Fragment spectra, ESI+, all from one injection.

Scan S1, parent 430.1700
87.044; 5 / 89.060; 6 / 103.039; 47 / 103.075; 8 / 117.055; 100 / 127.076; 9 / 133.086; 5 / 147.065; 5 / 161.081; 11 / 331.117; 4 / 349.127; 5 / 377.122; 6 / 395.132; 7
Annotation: Composition C19H28NO10+; not identified further. Retention time: 4.4 min.
Peak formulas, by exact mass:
- 349.127 = C18H21O7+ (CH7NO3 lost)
- 161.081 = C7H13O4+
- 147.065 = C6H11O4+
- 133.086 = C6H13O3+
- 127.076 = C7H11O2+
- 117.055 = C5H9O3+
- 103.075 = C5H11O2+
- 103.039 = C4H7O3+
- 89.060 = C4H9O2+
- 87.044 = C4H7O2+

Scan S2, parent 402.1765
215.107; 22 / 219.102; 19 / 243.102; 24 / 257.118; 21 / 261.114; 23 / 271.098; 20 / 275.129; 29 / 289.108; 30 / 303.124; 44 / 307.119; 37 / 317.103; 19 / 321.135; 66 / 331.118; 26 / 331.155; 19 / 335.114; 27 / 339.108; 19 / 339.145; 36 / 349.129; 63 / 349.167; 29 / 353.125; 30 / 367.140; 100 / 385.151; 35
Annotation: C18H28NO9+; most likely C18H24O9 as [M+NH4]+. No structure assigned. Retention time: 4.4 min.
Peak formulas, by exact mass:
- 385.151 = C18H25O9+ (NH3 lost)
- 367.140 = C18H23O8+ (H2O + NH3 lost)
- 353.125 = C17H21O8+ (CH7NO lost)
- 349.129 = C18H21O7+ (2 H2O + NH3 lost)
- 339.145 = C17H23O7+ (CH5NO2 lost)
- 339.108 = C16H19O8+ (C2H9NO lost)
- 335.114 = C17H19O7+ (CH9NO2 lost)
- 331.118 = C18H19O6+ (H9NO3 lost)
- 321.135 = C17H21O6+ (CH7NO3 lost)
- 317.103 = C17H17O6+ (CH11NO3 lost)
- 307.119 = C16H19O6+ (C2H9NO3 lost)
- 303.124 = C17H19O5+ (CH9NO4 lost)
- 289.108 = C16H17O5+
- 275.129 = C16H19O4+
- 271.098 = C16H15O4+
- 261.114 = C15H17O4+
- 257.118 = C16H17O3+
- 243.102 = C15H15O3+
- 219.102 = C13H15O3+
- 215.107 = C14H15O2+

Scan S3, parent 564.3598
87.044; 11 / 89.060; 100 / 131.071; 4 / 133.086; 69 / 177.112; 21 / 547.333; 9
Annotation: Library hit: dodecaethylene glycol; C24H50O13; [M+NH4]+; OCCOCCOCCOCCOCCOCCOCCOCCOCCOCCOCCOCCO. Compound class: Organic oxygen compounds / Organooxygen compounds. Retention time: 4.4 min.
Peak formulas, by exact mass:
- 547.333 = C24H51O13+ (NH3 lost)
- 177.112 = C8H17O4+ (*CCOCCOCCOCCO)
- 133.086 = C6H13O3+ (*CCOCCOCCO)
- 131.071 = C6H11O3+
- 89.060 = C4H9O2+ (*CCOCCO)
- 87.044 = C4H7O2+

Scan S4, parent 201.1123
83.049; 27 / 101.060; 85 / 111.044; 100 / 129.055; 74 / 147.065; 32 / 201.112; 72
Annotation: Composition C10H17O4+; not identified further. Retention time: 4.5 min.
Peak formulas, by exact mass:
- 201.112 = precursor
- 147.065 = C6H11O4+ (C4H6 lost)
- 129.055 = C6H9O3+ (C4H8O lost)
- 111.044 = C6H7O2+ (C4H10O2 lost)
- 101.060 = C5H9O2+
- 83.049 = C5H7O+

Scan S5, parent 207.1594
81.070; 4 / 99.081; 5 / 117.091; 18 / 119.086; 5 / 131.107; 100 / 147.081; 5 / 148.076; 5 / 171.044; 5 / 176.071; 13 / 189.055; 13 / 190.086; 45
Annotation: C10H23O4+; most likely C10H22O4 as [M+H]+. No structure assigned. Class: Organooxygen compounds. Retention time: 4.5 min.
Peak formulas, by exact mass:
- 131.107 = C7H15O2+ (C3H8O2 lost)
- 119.086 = C9H11+ (CH12O4 lost)
- 117.091 = C6H13O2+ (C4H10O2 lost)
- 99.081 = C6H11O+
- 81.070 = C6H9+

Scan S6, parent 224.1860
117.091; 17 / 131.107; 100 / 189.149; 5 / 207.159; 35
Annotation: C10H26NO4+; most likely C10H22O4 as [M+NH4]+. No structure assigned. Retention time: 4.5 min.
Peak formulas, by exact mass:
- 207.159 = C10H23O4+ (NH3 lost)
- 189.149 = C10H21O3+ (H2O + NH3 lost)
- 131.107 = C7H15O2+ (C3H11NO2 lost)
- 117.091 = C6H13O2+
Possible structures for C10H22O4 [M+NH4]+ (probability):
- COCC(C)OCC(C)OCC(C)O (8%)
- 3-[3-(3-methoxypropoxy)propoxy]propan-1-ol, COCCCOCCCOCCCO (7%)
- 1-[1-(2-methoxypropoxy)propan-2-yloxy]propan-2-ol, COC(C)COCC(C)OCC(C)O (7%)
- 1-[2-(2-methoxypropoxy)propoxy]propan-2-ol, COC(C)COC(C)COCC(C)O (3%)
- other (75%)

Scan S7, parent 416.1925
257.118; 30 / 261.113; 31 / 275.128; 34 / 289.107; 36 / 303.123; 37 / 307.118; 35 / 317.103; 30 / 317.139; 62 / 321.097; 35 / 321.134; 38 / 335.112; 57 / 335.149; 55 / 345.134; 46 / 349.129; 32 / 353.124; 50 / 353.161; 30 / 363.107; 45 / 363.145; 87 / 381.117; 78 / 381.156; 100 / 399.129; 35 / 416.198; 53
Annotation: No confident match or formula. Retention time: 4.5 min.

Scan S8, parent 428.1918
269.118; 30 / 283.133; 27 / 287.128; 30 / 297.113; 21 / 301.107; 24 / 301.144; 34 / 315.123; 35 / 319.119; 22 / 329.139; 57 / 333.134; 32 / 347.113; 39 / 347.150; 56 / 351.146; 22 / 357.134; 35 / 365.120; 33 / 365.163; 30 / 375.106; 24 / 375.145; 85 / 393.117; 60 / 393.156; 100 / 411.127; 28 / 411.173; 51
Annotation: C20H30NO9+; most likely C20H26O9 as [M+NH4]+. No structure assigned. Retention time: 4.6 min.
Peak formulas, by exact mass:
- 393.156 = C20H25O8+ (H2O + NH3 lost)
- 375.145 = C20H23O7+ (2 H2O + NH3 lost)
- 357.134 = C20H21O6+ (H9NO3 lost)
- 347.150 = C19H23O6+ (CH7NO3 lost)
- 347.113 = C18H19O7+ (C2H11NO2 lost)
- 333.134 = C18H21O6+ (C2H9NO3 lost)
- 329.139 = C19H21O5+ (CH9NO4 lost)
- 319.119 = C17H19O6+
- 315.123 = C18H19O5+
- 301.144 = C18H21O4+
- 301.107 = C17H17O5+
- 297.113 = C18H17O4+
- 287.128 = C17H19O4+
- 283.133 = C18H19O3+
- 269.118 = C17H17O3+

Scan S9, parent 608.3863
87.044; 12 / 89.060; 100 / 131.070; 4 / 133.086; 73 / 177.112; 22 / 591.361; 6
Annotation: Formula C26H54O14, ion [M+NH4]+. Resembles HO-PEG13-OH (C(CO)OCCOCCOCCOCCOCCOCCOCCOCCOCCOCCOCCOCCO) but not peak for peak; possibly an isomer. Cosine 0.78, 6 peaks. Retention time: 4.6 min.
Peak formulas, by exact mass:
- 177.112 = C8H17O4+
- 133.086 = C6H13O3+
- 89.060 = C4H9O2+
- 87.044 = C4H7O2+

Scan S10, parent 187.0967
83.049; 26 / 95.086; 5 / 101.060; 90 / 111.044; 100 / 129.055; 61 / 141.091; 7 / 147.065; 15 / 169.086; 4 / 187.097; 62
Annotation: Composition C9H15O4+; not identified further. Retention time: 4.6 min.
Peak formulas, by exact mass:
- 187.097 = precursor
- 169.086 = C9H13O3+ (H2O lost)
- 147.065 = C6H11O4+ (C3H4 lost)
- 141.091 = C8H13O2+ (CH2O2 lost)
- 129.055 = C6H9O3+ (C3H6O lost)
- 111.044 = C6H7O2+ (C3H8O2 lost)
- 101.060 = C5H9O2+ (C4H6O2 lost)
- 95.086 = C7H11+ (C2H4O4 lost)
- 83.049 = C5H7O+

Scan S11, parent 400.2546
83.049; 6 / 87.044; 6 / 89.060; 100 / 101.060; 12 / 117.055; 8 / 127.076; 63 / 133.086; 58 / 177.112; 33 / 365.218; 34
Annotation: C17H38NO9+; most likely C17H34O9 as [M+NH4]+. No structure assigned. Retention time: 4.6 min.
Peak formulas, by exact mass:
- 365.218 = C17H33O8+ (H2O + NH3 lost)
- 177.112 = C8H17O4+
- 133.086 = C6H13O3+
- 127.076 = C7H11O2+
- 117.055 = C5H9O3+
- 101.060 = C5H9O2+
- 89.060 = C4H9O2+
- 87.044 = C4H7O2+
- 83.049 = C5H7O+

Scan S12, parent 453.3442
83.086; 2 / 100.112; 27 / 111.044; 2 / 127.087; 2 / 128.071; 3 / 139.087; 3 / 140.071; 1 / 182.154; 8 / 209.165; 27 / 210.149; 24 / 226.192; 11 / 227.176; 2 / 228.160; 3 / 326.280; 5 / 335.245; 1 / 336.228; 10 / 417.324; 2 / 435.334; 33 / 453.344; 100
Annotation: Composition C24H45N4O4+; not identified further. Retention time: 4.7 min.
Peak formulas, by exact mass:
- 453.344 = precursor
- 435.334 = C24H43N4O3+ (H2O lost)
- 417.324 = C24H41N4O2+ (2 H2O lost)
- 336.228 = C18H30N3O3+
- 335.245 = C18H31N4O2+
- 326.280 = C18H36N3O2+
- 228.160 = C12H22NO3+
- 227.176 = C12H23N2O2+
- 226.192 = C12H24N3O+
- 210.149 = C12H20NO2+
- 209.165 = C12H21N2O+
- 182.154 = C11H20NO+
- 140.071 = C7H10NO2+
- 139.087 = C7H11N2O+
- 128.071 = C6H10NO2+
- 127.087 = C6H11N2O+
- 111.044 = C6H7O2+
- 100.112 = C6H14N+
- 83.086 = C6H11+

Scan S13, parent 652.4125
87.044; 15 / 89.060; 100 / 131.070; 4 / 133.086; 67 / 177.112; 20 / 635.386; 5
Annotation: [M+NH4]+ of C28H58O15. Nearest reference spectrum HO-PEG14-OH, C(COCCOCCO)OCCOCCOCCOCCOCCOCCOCCOCCOCCOCCOCCO; the fit is partial, so an isomer is as likely. Retention time: 4.7 min.
Peak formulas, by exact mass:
- 635.386 = C28H59O15+ (NH3 lost)
- 177.112 = C8H17O4+
- 133.086 = C6H13O3+
- 131.070 = C6H11O3+
- 89.060 = C4H9O2+
- 87.044 = C4H7O2+

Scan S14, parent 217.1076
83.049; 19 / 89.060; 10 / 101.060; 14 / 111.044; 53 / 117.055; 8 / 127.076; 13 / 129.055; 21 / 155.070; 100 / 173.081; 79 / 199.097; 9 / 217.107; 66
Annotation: Composition C10H17O5+; not identified further. May be an in-source fragment. Retention time: 4.8 min.
Peak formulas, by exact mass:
- 217.107 = precursor
- 199.097 = C10H15O4+ (H2O lost)
- 173.081 = C8H13O4+ (C2H4O lost)
- 155.070 = C8H11O3+ (C2H6O2 lost)
- 129.055 = C6H9O3+ (C4H8O2 lost)
- 127.076 = C7H11O2+ (C3H6O3 lost)
- 117.055 = C5H9O3+
- 111.044 = C6H7O2+
- 101.060 = C5H9O2+
- 89.060 = C4H9O2+
- 83.049 = C5H7O+

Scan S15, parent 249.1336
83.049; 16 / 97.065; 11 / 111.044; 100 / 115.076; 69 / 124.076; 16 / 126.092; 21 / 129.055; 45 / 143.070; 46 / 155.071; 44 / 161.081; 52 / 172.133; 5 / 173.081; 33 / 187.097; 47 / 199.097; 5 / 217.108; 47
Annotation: C11H21O6+; most likely C11H20O6 as [M+H]+. No structure assigned. Retention time: 4.8 min.
Peak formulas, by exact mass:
- 217.108 = C10H17O5+ (CH4O lost)
- 199.097 = C10H15O4+ (CH6O2 lost)
- 187.097 = C9H15O4+ (C2H6O2 lost)
- 173.081 = C8H13O4+ (C3H8O2 lost)
- 161.081 = C7H13O4+ (C4H8O2 lost)
- 155.071 = C8H11O3+ (C3H10O3 lost)
- 143.070 = C7H11O3+
- 129.055 = C6H9O3+
- 115.076 = C6H11O2+
- 111.044 = C6H7O2+
- 97.065 = C6H9O+
- 83.049 = C5H7O+
Possible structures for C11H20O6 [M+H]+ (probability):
- 6-O-[2-(2-hydroxyethoxy)ethyl] 1-O-methyl hexanedioate, COC(=O)CCCCC(=O)OCCOCCO (in silico) (13%)
- O=C(O)CCCCCC(=O)OCCOCCO (in silico) (4%)
- other (83%)

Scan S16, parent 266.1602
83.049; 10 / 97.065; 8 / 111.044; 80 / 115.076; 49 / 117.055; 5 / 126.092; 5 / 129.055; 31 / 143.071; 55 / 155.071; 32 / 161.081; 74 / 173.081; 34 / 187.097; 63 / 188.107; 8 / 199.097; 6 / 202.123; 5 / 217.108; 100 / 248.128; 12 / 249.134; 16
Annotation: C11H24NO6+; most likely C11H20O6 as [M+NH4]+. No structure assigned. Retention time: 4.8 min.
Peak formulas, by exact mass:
- 249.134 = C11H21O6+ (NH3 lost)
- 217.108 = C10H17O5+ (CH7NO lost)
- 199.097 = C10H15O4+ (CH9NO2 lost)
- 187.097 = C9H15O4+ (C2H9NO2 lost)
- 173.081 = C8H13O4+ (C3H11NO2 lost)
- 161.081 = C7H13O4+
- 155.071 = C8H11O3+
- 143.071 = C7H11O3+
- 129.055 = C6H9O3+
- 117.055 = C5H9O3+
- 115.076 = C6H11O2+
- 111.044 = C6H7O2+
- 97.065 = C6H9O+
- 83.049 = C5H7O+
Possible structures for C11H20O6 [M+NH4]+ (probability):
- 6-O-[2-(2-hydroxyethoxy)ethyl] 1-O-methyl hexanedioate, COC(=O)CCCCC(=O)OCCOCCO (in silico) (15%)
- O=C(O)CCCCCC(=O)OCCOCCO (in silico) (3%)
- other (82%)

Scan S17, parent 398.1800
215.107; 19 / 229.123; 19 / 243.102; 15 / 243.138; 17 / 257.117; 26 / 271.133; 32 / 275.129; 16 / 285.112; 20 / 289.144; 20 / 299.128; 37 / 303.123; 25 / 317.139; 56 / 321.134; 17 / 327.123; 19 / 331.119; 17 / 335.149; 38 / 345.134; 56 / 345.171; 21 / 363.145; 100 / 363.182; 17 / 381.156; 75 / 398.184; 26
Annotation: C19H28NO8+; most likely C19H24O8 as [M+NH4]+. No structure assigned. Retention time: 4.8 min.
Peak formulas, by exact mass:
- 398.184 = precursor
- 381.156 = C19H25O8+ (NH3 lost)
- 363.145 = C19H23O7+ (H2O + NH3 lost)
- 345.134 = C19H21O6+ (2 H2O + NH3 lost)
- 335.149 = C18H23O6+ (CH5NO2 lost)
- 331.119 = C18H19O6+ (CH9NO2 lost)
- 327.123 = C19H19O5+ (H9NO3 lost)
- 321.134 = C17H21O6+ (C2H7NO2 lost)
- 317.139 = C18H21O5+ (CH7NO3 lost)
- 303.123 = C17H19O5+ (C2H9NO3 lost)
- 299.128 = C18H19O4+ (CH9NO4 lost)
- 289.144 = C17H21O4+
- 285.112 = C17H17O4+
- 275.129 = C16H19O4+
- 271.133 = C17H19O3+
- 257.117 = C16H17O3+
- 243.138 = C16H19O2+
- 229.123 = C15H17O2+
- 215.107 = C14H15O2+

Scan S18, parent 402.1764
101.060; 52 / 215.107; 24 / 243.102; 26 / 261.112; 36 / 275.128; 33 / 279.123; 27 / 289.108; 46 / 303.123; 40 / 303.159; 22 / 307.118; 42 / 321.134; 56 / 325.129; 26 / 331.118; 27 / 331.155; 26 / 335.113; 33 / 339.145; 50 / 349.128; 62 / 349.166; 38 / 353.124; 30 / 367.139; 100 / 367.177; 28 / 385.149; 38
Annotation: C18H28NO9+; most likely C18H24O9 as [M+NH4]+. No structure assigned. Retention time: 4.8 min.
Peak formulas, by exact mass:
- 385.149 = C18H25O9+ (NH3 lost)
- 367.139 = C18H23O8+ (H2O + NH3 lost)
- 353.124 = C17H21O8+ (CH7NO lost)
- 349.128 = C18H21O7+ (2 H2O + NH3 lost)
- 339.145 = C17H23O7+ (CH5NO2 lost)
- 335.113 = C17H19O7+ (CH9NO2 lost)
- 331.118 = C18H19O6+ (H9NO3 lost)
- 325.129 = C16H21O7+ (C2H7NO2 lost)
- 321.134 = C17H21O6+ (CH7NO3 lost)
- 307.118 = C16H19O6+ (C2H9NO3 lost)
- 303.123 = C17H19O5+ (CH9NO4 lost)
- 289.108 = C16H17O5+
- 279.123 = C15H19O5+
- 275.128 = C16H19O4+
- 261.112 = C15H17O4+
- 243.102 = C15H15O3+
- 215.107 = C14H15O2+
- 101.060 = C5H9O2+

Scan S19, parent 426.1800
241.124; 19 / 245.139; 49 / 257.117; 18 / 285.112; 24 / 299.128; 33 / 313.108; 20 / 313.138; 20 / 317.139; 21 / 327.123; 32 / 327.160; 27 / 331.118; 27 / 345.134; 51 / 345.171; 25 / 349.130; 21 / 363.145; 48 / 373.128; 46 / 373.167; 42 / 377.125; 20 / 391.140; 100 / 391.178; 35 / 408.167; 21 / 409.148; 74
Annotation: Not annotated. Retention time: 4.8 min.

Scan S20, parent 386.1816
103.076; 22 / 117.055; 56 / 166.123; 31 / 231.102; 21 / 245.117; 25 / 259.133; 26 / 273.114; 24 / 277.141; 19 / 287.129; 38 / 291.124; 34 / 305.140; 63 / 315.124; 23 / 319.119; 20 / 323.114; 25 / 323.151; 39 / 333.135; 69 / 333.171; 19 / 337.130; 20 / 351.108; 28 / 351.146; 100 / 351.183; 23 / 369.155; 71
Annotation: Composition C18H28NO8+; not identified further. Retention time: 4.8 min.
Peak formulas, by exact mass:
- 369.155 = C18H25O8+ (NH3 lost)
- 351.146 = C18H23O7+ (H2O + NH3 lost)
- 337.130 = C17H21O7+ (CH7NO lost)
- 333.135 = C18H21O6+ (2 H2O + NH3 lost)
- 323.151 = C17H23O6+ (CH5NO2 lost)
- 323.114 = C16H19O7+ (C2H9NO lost)
- 319.119 = C17H19O6+ (CH9NO2 lost)
- 315.124 = C18H19O5+ (H9NO3 lost)
- 305.140 = C17H21O5+ (CH7NO3 lost)
- 291.124 = C16H19O5+ (C2H9NO3 lost)
- 287.129 = C17H19O4+ (CH9NO4 lost)
- 273.114 = C16H17O4+
- 259.133 = C16H19O3+
- 245.117 = C15H17O3+
- 166.123 = C10H16NO+
- 117.055 = C5H9O3+
- 103.076 = C5H11O2+

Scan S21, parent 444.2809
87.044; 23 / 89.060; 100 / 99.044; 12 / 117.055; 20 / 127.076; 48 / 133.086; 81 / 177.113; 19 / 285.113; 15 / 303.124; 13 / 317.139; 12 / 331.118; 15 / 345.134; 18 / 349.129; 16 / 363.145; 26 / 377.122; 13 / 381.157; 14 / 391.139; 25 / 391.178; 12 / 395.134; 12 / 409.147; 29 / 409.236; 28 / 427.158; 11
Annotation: C19H42NO10+; most likely C19H38O10 as [M+NH4]+. No structure assigned. Retention time: 4.9 min.
Peak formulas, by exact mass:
- 177.113 = C8H17O4+
- 133.086 = C6H13O3+
- 127.076 = C7H11O2+
- 117.055 = C5H9O3+
- 99.044 = C5H7O2+
- 89.060 = C4H9O2+
- 87.044 = C4H7O2+
Possible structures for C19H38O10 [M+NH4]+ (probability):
- CCOC(=O)CCOCCOCCOCCOCCOCCOCCOCCO (23%)
- OCCOCCOCCOCC1COCCOCCOCCOCCOCCO1 (3%)
- other (74%)

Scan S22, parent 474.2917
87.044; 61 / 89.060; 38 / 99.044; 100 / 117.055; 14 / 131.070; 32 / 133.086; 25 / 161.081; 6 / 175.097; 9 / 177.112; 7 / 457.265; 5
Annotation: C20H44NO11+; most likely C20H40O11 as [M+NH4]+. No structure assigned. Retention time: 4.9 min.
Peak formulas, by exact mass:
- 457.265 = C20H41O11+ (NH3 lost)
- 177.112 = C8H17O4+
- 175.097 = C8H15O4+
- 161.081 = C7H13O4+
- 133.086 = C6H13O3+
- 131.070 = C6H11O3+
- 117.055 = C5H9O3+
- 99.044 = C5H7O2+
- 89.060 = C4H9O2+
- 87.044 = C4H7O2+
Possible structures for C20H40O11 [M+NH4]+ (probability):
- COC(=O)CCOCCOCCOCCOCCOCCOCCOCCOCCO (45%)
- other (55%)

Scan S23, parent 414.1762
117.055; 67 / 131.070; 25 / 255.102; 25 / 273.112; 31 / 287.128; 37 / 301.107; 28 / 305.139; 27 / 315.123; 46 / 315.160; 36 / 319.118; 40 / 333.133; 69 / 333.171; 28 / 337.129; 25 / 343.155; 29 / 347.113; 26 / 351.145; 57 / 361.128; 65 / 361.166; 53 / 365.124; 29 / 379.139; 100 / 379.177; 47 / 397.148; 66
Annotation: C19H28NO9+; most likely C19H24O9 as [M+NH4]+. No structure assigned. Retention time: 4.9 min.
Peak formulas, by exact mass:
- 379.139 = C19H23O8+ (H2O + NH3 lost)
- 365.124 = C18H21O8+ (CH7NO lost)
- 361.128 = C19H21O7+ (2 H2O + NH3 lost)
- 351.145 = C18H23O7+ (CH5NO2 lost)
- 347.113 = C18H19O7+ (CH9NO2 lost)
- 337.129 = C17H21O7+ (C2H7NO2 lost)
- 333.133 = C18H21O6+ (CH7NO3 lost)
- 319.118 = C17H19O6+ (C2H9NO3 lost)
- 315.123 = C18H19O5+ (CH9NO4 lost)
- 305.139 = C17H21O5+
- 301.107 = C17H17O5+
- 287.128 = C17H19O4+
- 273.112 = C16H17O4+
- 255.102 = C16H15O3+
- 131.070 = C6H11O3+
- 117.055 = C5H9O3+

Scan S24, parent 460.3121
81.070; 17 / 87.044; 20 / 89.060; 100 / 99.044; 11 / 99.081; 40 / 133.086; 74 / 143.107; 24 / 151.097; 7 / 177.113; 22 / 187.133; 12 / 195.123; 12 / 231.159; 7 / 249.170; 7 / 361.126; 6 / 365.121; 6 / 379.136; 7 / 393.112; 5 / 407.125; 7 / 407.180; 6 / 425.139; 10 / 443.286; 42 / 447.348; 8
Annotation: C20H46NO10+; most likely C20H42O10 as [M+NH4]+. No structure assigned. Retention time: 4.9 min.
Peak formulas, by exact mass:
- 443.286 = C20H43O10+ (NH3 lost)
- 249.170 = C12H25O5+
- 231.159 = C12H23O4+
- 195.123 = C8H19O5+
- 187.133 = C10H19O3+
- 177.113 = C8H17O4+
- 151.097 = C6H15O4+
- 143.107 = C8H15O2+
- 133.086 = C6H13O3+
- 99.081 = C6H11O+
- 99.044 = C5H7O2+
- 89.060 = C4H9O2+
- 87.044 = C4H7O2+
- 81.070 = C6H9+

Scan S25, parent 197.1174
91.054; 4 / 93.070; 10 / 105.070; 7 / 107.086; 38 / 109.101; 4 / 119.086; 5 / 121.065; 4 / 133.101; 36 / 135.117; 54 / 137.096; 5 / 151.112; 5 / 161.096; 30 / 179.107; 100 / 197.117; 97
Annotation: Loliolide, C11H16O3, [M+H]+, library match (level 2). SMILES CC12CC(O)CC(C)(C)C1=CC(=O)O2. Retention time: 4.9 min.
Peak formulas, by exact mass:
- 197.117 = precursor
- 179.107 = C11H15O2+ (H2O lost)
- 161.096 = C11H13O+ (2 H2O lost)
- 151.112 = C10H15O+ (CH2O2 lost)
- 137.096 = C9H13O+ (C2H4O2 lost)
- 135.117 = C10H15+ (CH2O3 lost)
- 133.101 = C10H13+ (CH2O2 + H2O lost)
- 121.065 = C8H9O+ (C3H8O2 lost)
- 119.086 = C9H11+ (C2H6O3 lost)
- 109.101 = C8H13+ (C3H4O3 lost)
- 107.086 = C8H11+ (C3H6O3 lost)
- 105.070 = C8H9+ (C3H8O3 lost)
- 93.070 = C7H9+
- 91.054 = C7H7+

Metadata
Source given for the study: environmental samples
MS platform: Q Exactive
Sample metadata: material: reef seawater dissolved organic matter (PPL extract); extract: solid-phase extraction (PPL); setting: coral reef, Moorea
Data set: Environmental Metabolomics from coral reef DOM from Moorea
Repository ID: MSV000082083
